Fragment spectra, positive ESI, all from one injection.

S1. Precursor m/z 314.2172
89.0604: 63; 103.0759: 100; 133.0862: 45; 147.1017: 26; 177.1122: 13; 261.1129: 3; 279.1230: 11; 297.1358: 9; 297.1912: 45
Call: Fragment formulas: 297.1912 C13H29O7+, 133.0862 C6H13O3+, 103.0759 C5H11O2+, 89.0604 C4H9O2+. C13H32NO7+; most likely C13H28O7 as [M+NH4]+. No structure assigned. Confidence 0.98. RT = 221 s.
Ranked candidates for C13H28O7 [M+NH4]+: 0.46 hexaethylene glycol monomethyl ether, COCCOCCOCCOCCOCCOCCO; 0.54 not listed

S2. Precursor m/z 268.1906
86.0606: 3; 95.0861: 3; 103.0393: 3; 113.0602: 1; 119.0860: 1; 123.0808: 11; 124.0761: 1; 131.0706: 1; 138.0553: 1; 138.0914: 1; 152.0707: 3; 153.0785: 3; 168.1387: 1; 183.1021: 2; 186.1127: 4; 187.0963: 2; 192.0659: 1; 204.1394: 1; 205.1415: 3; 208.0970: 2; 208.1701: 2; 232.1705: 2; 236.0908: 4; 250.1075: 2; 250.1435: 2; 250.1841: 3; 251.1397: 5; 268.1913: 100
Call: The ion is C15H26NO3+. Confidence 0.92. RT = 226 s

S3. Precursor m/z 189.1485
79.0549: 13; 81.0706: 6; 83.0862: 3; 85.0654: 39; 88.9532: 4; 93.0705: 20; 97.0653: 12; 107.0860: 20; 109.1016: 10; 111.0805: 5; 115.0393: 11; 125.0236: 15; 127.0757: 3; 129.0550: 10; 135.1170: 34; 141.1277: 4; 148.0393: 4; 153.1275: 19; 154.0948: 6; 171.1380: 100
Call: Assigned ions: 171.1380 C10H19O2+, 135.1170 C10H15+, 93.0705 C7H9+, 85.0654 C5H9O+. The ion is C10H21O3+. Confidence 1.00. RT = 226 s

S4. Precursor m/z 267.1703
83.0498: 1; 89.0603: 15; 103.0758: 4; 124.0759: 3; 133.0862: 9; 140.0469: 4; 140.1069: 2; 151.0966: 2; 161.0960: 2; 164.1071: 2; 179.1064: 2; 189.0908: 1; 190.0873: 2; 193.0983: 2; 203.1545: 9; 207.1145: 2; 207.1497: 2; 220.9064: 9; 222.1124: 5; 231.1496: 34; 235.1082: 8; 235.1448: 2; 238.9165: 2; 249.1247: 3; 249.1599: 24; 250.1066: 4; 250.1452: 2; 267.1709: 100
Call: C14H23N2O3+; most likely C14H22N2O3 as [M+H]+. No structure assigned. Confidence 0.82. RT = 220 s

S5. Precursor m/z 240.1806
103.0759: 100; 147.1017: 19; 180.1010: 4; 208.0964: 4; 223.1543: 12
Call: C10H22O5, seen as [M+NH4]+; assigned to Tetraglyme, COCCOCCOCCOCCOC. Likely class: Organooxygen compounds. Confidence 0.97. RT = 224 s.
Ranked candidates for C10H22O5 [M+NH4]+: 0.97 Tetraglyme, COCCOCCOCCOCCOC; 0.03 not listed

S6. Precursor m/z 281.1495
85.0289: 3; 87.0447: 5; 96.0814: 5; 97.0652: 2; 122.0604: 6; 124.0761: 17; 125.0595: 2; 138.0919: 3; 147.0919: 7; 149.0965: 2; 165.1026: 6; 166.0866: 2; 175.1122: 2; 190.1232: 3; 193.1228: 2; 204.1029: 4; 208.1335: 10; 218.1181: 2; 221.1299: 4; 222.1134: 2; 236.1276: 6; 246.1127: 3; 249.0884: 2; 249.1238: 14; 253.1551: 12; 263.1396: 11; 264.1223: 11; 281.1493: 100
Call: Assigned ions: 253.1551 C13H21N2O3+, 249.1238 C13H17N2O3+, 124.0761 C7H10NO+. The ion is C14H21N2O4+. Confidence 0.91. RT = 219 s

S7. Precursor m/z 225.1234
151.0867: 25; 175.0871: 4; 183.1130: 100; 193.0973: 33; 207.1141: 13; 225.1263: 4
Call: C11H17N2O3+; most likely C11H16N2O3 as [M+H]+. No structure assigned. Confidence 0.87. RT = 222 s

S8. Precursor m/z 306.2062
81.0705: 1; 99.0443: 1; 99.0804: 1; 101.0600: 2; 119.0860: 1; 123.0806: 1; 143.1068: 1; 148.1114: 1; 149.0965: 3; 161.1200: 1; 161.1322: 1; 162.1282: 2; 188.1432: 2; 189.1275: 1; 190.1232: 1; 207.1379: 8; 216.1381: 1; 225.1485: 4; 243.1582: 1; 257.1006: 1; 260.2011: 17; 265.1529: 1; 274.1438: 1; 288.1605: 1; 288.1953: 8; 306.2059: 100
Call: Fragments: 260.2011 C17H26NO+, 207.1379 C13H19O2+. The ion is C18H28NO3+. Confidence 0.99. RT = 232 s

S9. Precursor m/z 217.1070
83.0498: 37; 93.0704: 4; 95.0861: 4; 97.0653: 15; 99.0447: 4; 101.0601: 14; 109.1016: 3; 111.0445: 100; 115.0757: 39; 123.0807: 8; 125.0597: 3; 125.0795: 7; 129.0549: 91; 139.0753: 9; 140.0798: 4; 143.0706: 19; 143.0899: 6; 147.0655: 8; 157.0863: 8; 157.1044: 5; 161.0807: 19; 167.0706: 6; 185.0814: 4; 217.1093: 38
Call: Fragments: 129.0549 C6H9O3+, 115.0757 C6H11O2+, 111.0445 C6H7O2+. The ion is C10H17O5+. Confidence 0.94. RT = 232 s

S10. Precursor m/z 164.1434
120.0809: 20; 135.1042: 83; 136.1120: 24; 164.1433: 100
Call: Assigned ions: 136.1120 C9H14N+, 120.0809 C8H10N+. C11H18N+; most likely C11H17N as [M+H]+. No structure assigned. Likely class: Benzene and substituted derivatives. Confidence 0.97. RT = 228 s.
Ranked candidates for C11H17N [M+H]+: 0.48 N,N-diethyl-3-methylaniline, CCN(CC)c1cccc(C)c1; 0.04 N,N-diethyl-4-methylaniline, CCN(CC)c1ccc(C)cc1; 0.48 not listed

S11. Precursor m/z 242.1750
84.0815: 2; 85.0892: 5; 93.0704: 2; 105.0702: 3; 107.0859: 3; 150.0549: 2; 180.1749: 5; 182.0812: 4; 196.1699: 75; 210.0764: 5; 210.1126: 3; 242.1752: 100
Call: C13H24NO3+; most likely C13H23NO3 as [M+H]+. No structure assigned. Confidence 0.83. RT = 222 s

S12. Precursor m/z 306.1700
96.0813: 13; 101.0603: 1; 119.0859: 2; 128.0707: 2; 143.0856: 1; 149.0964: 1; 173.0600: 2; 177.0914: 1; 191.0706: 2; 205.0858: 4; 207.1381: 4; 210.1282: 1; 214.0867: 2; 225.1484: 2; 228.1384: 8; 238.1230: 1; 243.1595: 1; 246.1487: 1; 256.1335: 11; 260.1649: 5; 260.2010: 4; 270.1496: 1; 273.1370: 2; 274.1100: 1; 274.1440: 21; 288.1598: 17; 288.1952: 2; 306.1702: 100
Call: Fragments: 288.1598 C17H22NO3+, 274.1440 C16H20NO3+, 256.1335 C16H18NO2+, 96.0813 C6H10N+. C17H24NO4+; most likely C17H23NO4 as [M+H]+. No structure assigned. Confidence 0.87. RT = 224 s

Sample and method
Source given for the study: environmental samples
Acquired on: Q Exactive
Study design: Marine dissolved organic matter from surface seawater at a pier was analysed by two-dimensional LC-MS/MS. Fractions from the first-dimension separation and pooled samples were measured, with blanks for background.
Setting: surface seawater, pier
Material: seawater dissolved organic matter
Method: acidic mobile phase
Data set: 2D-DOM I
